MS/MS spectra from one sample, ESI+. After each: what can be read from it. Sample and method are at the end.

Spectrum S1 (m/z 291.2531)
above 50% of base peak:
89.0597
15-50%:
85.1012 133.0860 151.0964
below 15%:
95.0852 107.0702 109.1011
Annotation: C16H35O4+; most likely C16H34O4 as [M+H]+. No structure assigned. Likely class: Organooxygen compounds. Estimated probability 0.99. tR 354 s.
Chance of each structure for C16H34O4 [M+H]+: 2-[2-(2-decoxyethoxy)ethoxy]ethanol, CCCCCCCCCCOCCOCCOCCO 0.30; 2-[2-[2-(8-methylnonoxy)ethoxy]ethoxy]ethanol, CC(C)CCCCCCCOCCOCCOCCO 0.16; 2-[2-[2-(7-methylnonoxy)ethoxy]ethoxy]ethanol, CCC(C)CCCCCCOCCOCCOCCO 0.06; 2-[2-[2-(3-methylnonoxy)ethoxy]ethoxy]ethanol, CCCCCCC(C)CCOCCOCCOCCO 0.06; something else 0.42

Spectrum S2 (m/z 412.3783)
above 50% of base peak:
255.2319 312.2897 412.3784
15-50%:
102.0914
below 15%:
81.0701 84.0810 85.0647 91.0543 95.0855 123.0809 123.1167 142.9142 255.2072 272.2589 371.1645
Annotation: C25H50NO3+; most likely C25H49NO3 as [M+H]+. No structure assigned. Estimated probability 0.90. tR 357 s.
Chance of each structure for C25H49NO3 [M+H]+: CCCCCCCCCCCCCC(=O)OCCN1C(C)(C)CC(O)CC1(C)C (in silico) 0.18; something else 0.82

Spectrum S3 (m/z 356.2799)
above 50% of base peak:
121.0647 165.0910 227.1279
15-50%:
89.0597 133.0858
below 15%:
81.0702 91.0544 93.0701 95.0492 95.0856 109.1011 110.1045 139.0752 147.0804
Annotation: Ion formula C20H38NO4+; adduct and structure open. Estimated probability 1.00. tR 362 s.

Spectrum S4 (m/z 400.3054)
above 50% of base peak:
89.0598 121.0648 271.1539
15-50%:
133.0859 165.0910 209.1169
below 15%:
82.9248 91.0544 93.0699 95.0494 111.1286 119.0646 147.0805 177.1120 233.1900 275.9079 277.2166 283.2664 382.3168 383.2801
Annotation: Peaks explained: 271.1539 C14H23O5+, 121.0648 C8H9O+. Ion formula C22H42NO5+; adduct and structure open. Estimated probability 1.00. tR 363 s.

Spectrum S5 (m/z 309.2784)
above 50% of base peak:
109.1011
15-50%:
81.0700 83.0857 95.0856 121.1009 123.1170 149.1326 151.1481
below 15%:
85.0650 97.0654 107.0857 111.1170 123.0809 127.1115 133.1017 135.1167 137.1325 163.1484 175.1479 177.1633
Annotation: C20H37O2+; most likely C20H36O2 as [M+H]+. No structure assigned. Estimated probability 0.95. tR 364 s.

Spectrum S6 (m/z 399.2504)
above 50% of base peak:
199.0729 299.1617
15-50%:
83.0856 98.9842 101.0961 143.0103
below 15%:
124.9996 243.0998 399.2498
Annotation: Main product ions: 299.1617 C12H28O6P+, 199.0729 C6H16O5P+, 101.0961 C6H13O+, 98.9842 H4O4P+. [M+H]+ of Tri(butoxyethyl)phosphate (C18H39O7P); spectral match. CCCCOCCOP(=O)(OCCOCCCC)OCCOCCCC. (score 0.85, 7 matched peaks). tR 367 s.

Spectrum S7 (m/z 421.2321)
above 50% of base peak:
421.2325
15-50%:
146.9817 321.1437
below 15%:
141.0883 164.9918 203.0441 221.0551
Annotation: Fragments: 321.1437 C12H27NaO6P+, 221.0551 C6H15NaO5P+, 146.9817 C2H5NaO4P+. Ion formula C18H39NaO7P+; adduct and structure open. Estimated probability 1.00. tR 367 s.

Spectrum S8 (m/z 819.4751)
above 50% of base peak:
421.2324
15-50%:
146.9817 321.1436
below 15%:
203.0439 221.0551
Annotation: Ion formula C36H78NaO14P2+; adduct and structure open. Estimated probability 0.99. tR 367 s.

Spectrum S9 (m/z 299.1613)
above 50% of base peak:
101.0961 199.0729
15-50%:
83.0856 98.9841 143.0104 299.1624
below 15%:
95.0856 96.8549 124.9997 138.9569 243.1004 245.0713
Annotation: Neutral losses: C4H8 (butene) to 243.1004. C12H27O6P, [M+H]+: Bis(2-butoxyethyl) hydrogen phosphate or an isomer (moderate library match). C(CC)COCCOP(=O)(O)OCCOCCCC. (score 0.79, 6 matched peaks) Co-elutes with S6, which gives this ion as a fragment: possibly formed in the source. tR 367 s.

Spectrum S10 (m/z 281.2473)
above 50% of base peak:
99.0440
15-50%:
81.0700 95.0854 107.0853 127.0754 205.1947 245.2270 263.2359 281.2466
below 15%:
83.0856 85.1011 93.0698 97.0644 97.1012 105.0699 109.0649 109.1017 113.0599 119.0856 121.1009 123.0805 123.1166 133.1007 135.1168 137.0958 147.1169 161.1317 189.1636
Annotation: Ion formula C18H33O2+; adduct and structure open. Estimated probability 1.00. tR 370 s.

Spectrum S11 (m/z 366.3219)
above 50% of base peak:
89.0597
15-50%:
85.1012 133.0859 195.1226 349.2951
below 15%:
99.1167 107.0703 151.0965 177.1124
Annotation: C19H44NO5+; most likely C19H40O5 as [M+NH4]+. No structure assigned. Estimated probability 0.98. tR 375 s.
Chance of each structure for C19H40O5 [M+NH4]+: 2-[2-[2-(2-undecoxyethoxy)ethoxy]ethoxy]ethanol, CCCCCCCCCCCOCCOCCOCCOCCO 0.49; something else 0.51

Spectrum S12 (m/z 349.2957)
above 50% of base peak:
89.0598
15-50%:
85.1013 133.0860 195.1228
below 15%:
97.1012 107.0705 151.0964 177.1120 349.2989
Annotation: C19H41O5+; most likely C19H40O5 as [M+H]+. No structure assigned. Estimated probability 0.99. tR 376 s.
Chance of each structure for C19H40O5 [M+H]+: 2-[2-[2-(2-undecoxyethoxy)ethoxy]ethoxy]ethanol, CCCCCCCCCCCOCCOCCOCCOCCO 0.43; 2-[2-[2-[2-(3-methyldecoxy)ethoxy]ethoxy]ethoxy]ethanol, CCCCCCCC(C)CCOCCOCCOCCOCCO 0.06; 2-[2-[2-[2-(2-methyldecoxy)ethoxy]ethoxy]ethoxy]ethanol, CCCCCCCCC(C)COCCOCCOCCOCCO 0.05; 2-[2-[2-[2-(9-methyldecoxy)ethoxy]ethoxy]ethoxy]ethanol, CC(C)CCCCCCCCOCCOCCOCCOCCO 0.04; 2-[2-[2-[2-(4-methyldecoxy)ethoxy]ethoxy]ethoxy]ethanol, CCCCCCC(C)CCCOCCOCCOCCOCCO 0.03; something else 0.39

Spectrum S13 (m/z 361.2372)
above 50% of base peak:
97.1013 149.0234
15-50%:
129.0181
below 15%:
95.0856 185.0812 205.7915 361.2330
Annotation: C22H33O4+; most likely C22H32O4 as [M+H]+. No structure assigned. Likely class: Benzene and substituted derivatives. Estimated probability 0.83. tR 382 s.

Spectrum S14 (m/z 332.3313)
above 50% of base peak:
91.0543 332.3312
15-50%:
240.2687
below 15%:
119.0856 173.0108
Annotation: [M]+ of C23H42N: Benzyl-dimethyl-tetradecylammonium, CCCCCCCCCCCCCC[N+](C)(C)Cc1ccccc1, or an isomer much like it. Estimated probability 0.98. tR 384 s.
Chance of each structure for C23H42N [M]+: Benzyl-dimethyl-tetradecylammonium, CCCCCCCCCCCCCC[N+](C)(C)Cc1ccccc1 0.98; something else 0.02

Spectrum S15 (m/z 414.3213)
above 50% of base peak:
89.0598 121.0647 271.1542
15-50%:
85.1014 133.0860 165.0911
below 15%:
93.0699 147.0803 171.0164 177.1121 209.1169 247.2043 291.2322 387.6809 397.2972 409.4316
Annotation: Ion formula C23H44NO5+; adduct and structure open. Estimated probability 1.00. tR 386 s.

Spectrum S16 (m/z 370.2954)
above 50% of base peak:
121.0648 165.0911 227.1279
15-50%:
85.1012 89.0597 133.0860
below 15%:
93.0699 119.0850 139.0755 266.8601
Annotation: C21H40NO4+; most likely C21H36O4 as [M+NH4]+. No structure assigned. Estimated probability 0.99. tR 387 s.
Chance of each structure for C21H36O4 [M+NH4]+: CCCCCCC(C)(C)c1ccc(OCCOCCOCCO)cc1 0.29; something else 0.71

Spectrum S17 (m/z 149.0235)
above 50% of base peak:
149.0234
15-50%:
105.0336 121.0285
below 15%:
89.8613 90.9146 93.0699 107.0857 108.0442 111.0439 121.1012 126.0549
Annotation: Ion formula C8H5O3+; adduct and structure open. Estimated probability 1.00. tR 389 s.

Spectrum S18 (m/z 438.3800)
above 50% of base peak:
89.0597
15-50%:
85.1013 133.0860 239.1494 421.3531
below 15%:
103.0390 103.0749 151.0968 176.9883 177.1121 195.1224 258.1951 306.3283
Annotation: Assigned ions: 421.3531 C23H49O6+, 239.1494 C10H23O6+, 85.1013 C6H13+. C23H52NO6+; most likely C23H48O6 as [M+NH4]+. No structure assigned. Estimated probability 0.96. tR 395 s.
Chance of each structure for C23H48O6 [M+NH4]+: 2-[2-[2-[2-(2-tridecoxyethoxy)ethoxy]ethoxy]ethoxy]ethanol, CCCCCCCCCCCCCOCCOCCOCCOCCOCCO 0.30; something else 0.70

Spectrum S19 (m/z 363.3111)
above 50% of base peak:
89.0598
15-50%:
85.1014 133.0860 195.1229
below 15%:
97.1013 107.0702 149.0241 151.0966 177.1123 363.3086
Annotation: Ion formula C20H43O5+; adduct and structure open. Estimated probability 1.00. tR 398 s.

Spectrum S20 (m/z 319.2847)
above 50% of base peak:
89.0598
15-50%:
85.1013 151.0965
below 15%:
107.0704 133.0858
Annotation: C18H38O4, [M+H]+: Triethylene Glycol Monododecyl Ether or an isomer (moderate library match). CCCCCCCCCCCCOCCOCCOCCO Branching and double-bond position are not determined by this spectrum. tR 398 s.

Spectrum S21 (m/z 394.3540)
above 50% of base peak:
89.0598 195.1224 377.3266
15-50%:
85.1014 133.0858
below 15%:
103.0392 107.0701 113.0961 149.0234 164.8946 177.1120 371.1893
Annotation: Main product ions: 377.3266 C21H45O5+, 195.1224 C8H19O5+, 85.1014 C6H13+. C21H48NO5+; most likely C21H44O5 as [M+NH4]+. No structure assigned. Estimated probability 0.97. tR 399 s.
Chance of each structure for C21H44O5 [M+NH4]+: 2-[2-[2-(2-tridecoxyethoxy)ethoxy]ethoxy]ethanol, CCCCCCCCCCCCCOCCOCCOCCOCCO 0.39; 2-[2-[2-[2-(11-methyldodecoxy)ethoxy]ethoxy]ethoxy]ethanol, CC(C)CCCCCCCCCCOCCOCCOCCOCCO 0.11; CCCCCCCCCC(C)CCOCCOCCOCCOCCO (in silico) 0.03; something else 0.47

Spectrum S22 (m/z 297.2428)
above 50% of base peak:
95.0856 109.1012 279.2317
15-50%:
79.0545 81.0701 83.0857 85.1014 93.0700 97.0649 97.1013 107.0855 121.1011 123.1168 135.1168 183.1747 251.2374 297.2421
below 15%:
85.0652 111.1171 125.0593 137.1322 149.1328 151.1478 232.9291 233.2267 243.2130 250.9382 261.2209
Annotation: Fragment formulas: 279.2317 C18H31O2+, 109.1012 C8H13+, 95.0856 C7H11+, 81.0701 C6H9+. Ion formula C18H33O3+; adduct and structure open. Estimated probability 1.00. tR 408 s.

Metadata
Acquired on: Q Exactive
Study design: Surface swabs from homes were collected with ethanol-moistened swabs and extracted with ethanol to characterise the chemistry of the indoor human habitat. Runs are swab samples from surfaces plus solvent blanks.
Run type: blank
Study: Homechem LCMS data
Keywords: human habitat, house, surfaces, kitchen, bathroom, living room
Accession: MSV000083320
